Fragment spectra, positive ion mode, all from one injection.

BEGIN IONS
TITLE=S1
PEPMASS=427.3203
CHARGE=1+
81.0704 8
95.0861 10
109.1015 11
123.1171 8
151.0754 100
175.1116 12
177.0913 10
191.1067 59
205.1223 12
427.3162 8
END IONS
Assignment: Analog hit: a known compound | CC(C)=CCCC(C)=CCCC(C)=CCC=C(C)CCc1cc(O)cc(O)c1O | [M+H]+ | delta +28.0313 | +C2H4. So [M+H]+ of C28H42O3. The scaffold is a hypothesis. Eluted at 404 s.
Fragment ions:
  81.0704 C6H9+
  95.0861 C7H11+
  109.1015 C8H13+
  123.1171 C9H15+
  151.0754 C9H11O2+
  177.0913 C11H13O2+
  191.1067 C12H15O2+
  205.1223 C13H17O2+

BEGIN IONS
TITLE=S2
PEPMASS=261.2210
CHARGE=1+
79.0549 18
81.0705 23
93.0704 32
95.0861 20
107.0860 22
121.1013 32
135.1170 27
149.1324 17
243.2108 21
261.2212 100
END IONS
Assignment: Composition C18H29O+; not identified further. Eluted at 403 s.
Fragment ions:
  79.0549 C6H7+ (loss of C12H22O)
  81.0705 C6H9+ (loss of C12H20O)
  93.0704 C7H9+ (loss of C11H20O)
  95.0861 C7H11+ (loss of C11H18O)
  107.0860 C8H11+ (loss of C10H18O)
  135.1170 C10H15+ (loss of C8H14O)
  149.1324 C11H17+ (loss of C7H12O)
  243.2108 C18H27+ (loss of H2O)
  261.2212 precursor

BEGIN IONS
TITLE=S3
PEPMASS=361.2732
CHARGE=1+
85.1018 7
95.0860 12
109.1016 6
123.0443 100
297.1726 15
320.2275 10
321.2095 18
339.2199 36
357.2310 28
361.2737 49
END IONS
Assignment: Composition C23H37O3+; not identified further. Eluted at 403 s.
Fragment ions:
  85.1018 C6H13+
  95.0860 C7H11+
  109.1016 C8H13+
  123.0443 C7H7O2+
  361.2737 precursor

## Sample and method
Organism: Mus musculus
Acquired on: Q Exactive
Health: healthy
Method: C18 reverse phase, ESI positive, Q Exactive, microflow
Extract: methanol-water (4:1)
Material: feces
Treatment: iron-deficient diet
Diet phase: returned to normal diet
Time: day 0
Data set: 09182020 Mouse diet study microflow
Accession: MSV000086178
